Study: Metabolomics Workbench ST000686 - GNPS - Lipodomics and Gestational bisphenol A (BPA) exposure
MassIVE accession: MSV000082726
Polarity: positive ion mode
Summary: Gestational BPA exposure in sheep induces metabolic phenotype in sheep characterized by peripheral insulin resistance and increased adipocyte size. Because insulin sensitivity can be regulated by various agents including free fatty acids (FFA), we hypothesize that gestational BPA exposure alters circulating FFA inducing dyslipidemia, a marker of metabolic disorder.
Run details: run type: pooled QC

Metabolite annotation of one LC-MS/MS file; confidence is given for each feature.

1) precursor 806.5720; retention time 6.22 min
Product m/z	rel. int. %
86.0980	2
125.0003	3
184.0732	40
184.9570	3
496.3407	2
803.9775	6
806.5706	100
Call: [M+H]+ of PC 38:6, C46H80NO8P (rule-based lipid annotation).

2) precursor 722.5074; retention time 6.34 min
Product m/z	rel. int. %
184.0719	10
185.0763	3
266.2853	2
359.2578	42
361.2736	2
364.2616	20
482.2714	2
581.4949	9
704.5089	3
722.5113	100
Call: The ion is C41H73NO7P+. Likely class: Glycerophospholipids.

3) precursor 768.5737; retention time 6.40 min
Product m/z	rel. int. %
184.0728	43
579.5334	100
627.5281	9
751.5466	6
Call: The ion is C40H83NO10P+.

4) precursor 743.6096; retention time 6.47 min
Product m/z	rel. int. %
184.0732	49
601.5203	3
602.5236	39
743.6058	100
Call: [M+H]+ of SM 37:2;O2, C42H83N2O6P (rule-based lipid annotation).

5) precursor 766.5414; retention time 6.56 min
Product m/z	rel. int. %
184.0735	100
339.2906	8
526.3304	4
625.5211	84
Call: The ion is C43H77NO8P+. Likely class: Glycerophospholipids.

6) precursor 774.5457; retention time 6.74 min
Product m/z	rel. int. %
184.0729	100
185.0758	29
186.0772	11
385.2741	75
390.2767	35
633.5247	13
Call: The ion is C45H77NO7P+. Likely class: Glycerophospholipids.

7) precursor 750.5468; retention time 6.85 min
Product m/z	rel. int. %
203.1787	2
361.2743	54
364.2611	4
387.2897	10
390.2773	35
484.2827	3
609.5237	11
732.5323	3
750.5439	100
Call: Likely formula C43H76NO7P ([M+H]+, ion C43H77NO7P+). Likely class: Glycerophospholipids.

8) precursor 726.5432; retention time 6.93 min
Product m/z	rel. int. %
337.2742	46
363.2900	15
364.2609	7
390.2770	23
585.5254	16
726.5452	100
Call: Lipid PE O-36:4 (C41H76NO7P, [M+H]+); chains and positions are not fixed.

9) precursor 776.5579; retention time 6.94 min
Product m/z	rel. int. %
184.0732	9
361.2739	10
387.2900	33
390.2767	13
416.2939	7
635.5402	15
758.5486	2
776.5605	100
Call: The ion is C45H79NO7P+. Likely class: Glycerophospholipids.

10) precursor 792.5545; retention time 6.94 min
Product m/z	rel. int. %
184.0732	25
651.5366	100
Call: The ion is C45H79NO8P+. Likely class: Glycerophospholipids.

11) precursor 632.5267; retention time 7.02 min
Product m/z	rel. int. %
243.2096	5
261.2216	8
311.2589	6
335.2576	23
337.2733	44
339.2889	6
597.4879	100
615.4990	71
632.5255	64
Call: Level 3: DG 18:2_18:3 | C39H66O5 | [M+NH4]+.

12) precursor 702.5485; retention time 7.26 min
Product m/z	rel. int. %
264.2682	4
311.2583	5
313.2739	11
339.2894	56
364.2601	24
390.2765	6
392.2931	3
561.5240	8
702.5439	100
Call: Likely formula C39H76NO7P ([M+H]+, ion C39H77NO7P+). Likely class: Glycerophospholipids.

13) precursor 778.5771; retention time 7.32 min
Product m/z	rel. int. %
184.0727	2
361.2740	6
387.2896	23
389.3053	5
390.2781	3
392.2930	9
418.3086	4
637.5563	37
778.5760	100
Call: The ion is C45H81NO7P+. Likely class: Glycerophospholipids.

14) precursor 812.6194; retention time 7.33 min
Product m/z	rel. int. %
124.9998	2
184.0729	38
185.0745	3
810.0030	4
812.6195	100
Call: phosphatidylcholine; PC 38:3; C46H86NO8P; [M+H]+.

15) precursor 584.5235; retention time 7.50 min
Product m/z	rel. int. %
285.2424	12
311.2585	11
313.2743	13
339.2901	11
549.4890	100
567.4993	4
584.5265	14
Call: Likely formula C35H66O5 ([M+NH4]+, ion C35H70NO5+). Likely class: Glycerolipids.

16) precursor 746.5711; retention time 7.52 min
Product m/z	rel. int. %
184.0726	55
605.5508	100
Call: The ion is C41H81NO8P+. Likely class: Glycerophospholipids.

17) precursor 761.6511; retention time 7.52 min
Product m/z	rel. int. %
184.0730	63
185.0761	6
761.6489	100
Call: sphingomyelin; SM 38:0;O2; C43H89N2O6P; [M+H]+.

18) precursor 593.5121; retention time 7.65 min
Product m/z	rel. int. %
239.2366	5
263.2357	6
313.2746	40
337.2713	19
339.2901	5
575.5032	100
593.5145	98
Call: Likely formula C37H68O5 ([M+H]+, ion C37H69O5+). Likely class: Glycerolipids.

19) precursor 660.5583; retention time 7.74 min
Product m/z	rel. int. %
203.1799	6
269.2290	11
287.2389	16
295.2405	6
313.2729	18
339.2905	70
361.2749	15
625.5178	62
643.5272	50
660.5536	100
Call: [M+NH4]+ of DG 38:5, C41H70O5 (rule-based lipid annotation).

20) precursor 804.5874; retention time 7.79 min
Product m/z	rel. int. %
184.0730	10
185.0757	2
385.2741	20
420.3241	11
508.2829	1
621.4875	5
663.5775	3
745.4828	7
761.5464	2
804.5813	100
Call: The ion is C47H83NO7P+. Likely class: Glycerophospholipids.

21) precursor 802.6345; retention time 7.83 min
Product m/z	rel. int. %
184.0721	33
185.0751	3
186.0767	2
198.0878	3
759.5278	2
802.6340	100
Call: [M+H]+ of PC 37:1, C45H88NO8P (rule-based lipid annotation).

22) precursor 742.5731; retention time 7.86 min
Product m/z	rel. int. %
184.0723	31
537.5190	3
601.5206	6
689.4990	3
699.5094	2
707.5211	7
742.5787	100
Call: Lipid: PC O-34:3 (C42H80NO7P, [M+H]+).

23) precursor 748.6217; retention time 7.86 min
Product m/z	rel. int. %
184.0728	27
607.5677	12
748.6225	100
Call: [M+H]+ of PC O-34:0, C42H86NO7P (rule-based lipid annotation).

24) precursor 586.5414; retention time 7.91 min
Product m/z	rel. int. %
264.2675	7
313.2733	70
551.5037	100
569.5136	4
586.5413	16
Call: Lipid: DG 16:0_16:0 (C35H68O5, [M+NH4]+).

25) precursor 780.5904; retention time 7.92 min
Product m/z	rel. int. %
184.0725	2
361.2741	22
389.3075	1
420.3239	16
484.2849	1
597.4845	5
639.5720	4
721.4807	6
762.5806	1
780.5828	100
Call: The ion is C45H83NO7P+. Likely class: Glycerophospholipids.

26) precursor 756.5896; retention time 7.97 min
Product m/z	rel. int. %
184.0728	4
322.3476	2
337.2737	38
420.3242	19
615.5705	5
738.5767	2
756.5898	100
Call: The ion is C43H83NO7P+. Likely class: Glycerophospholipids.

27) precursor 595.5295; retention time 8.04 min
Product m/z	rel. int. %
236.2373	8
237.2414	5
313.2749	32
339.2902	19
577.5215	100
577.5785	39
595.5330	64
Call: Likely formula C37H70O5 ([M+H]+, ion C37H71O5+). Likely class: Glycerolipids.

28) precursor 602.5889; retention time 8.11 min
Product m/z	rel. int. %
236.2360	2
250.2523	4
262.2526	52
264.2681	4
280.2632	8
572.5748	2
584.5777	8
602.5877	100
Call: The ion is C40H76NO2+. Likely class: Fatty Acyls.

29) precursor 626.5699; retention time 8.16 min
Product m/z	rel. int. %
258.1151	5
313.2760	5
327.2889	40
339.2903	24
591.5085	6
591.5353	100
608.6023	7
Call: Lipid: DG 17:0_18:1 (C38H72O5, [M+NH4]+).

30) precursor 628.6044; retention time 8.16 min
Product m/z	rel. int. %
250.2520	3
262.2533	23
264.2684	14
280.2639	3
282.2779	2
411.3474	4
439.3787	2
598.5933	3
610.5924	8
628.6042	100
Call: The ion is C42H78NO2+.
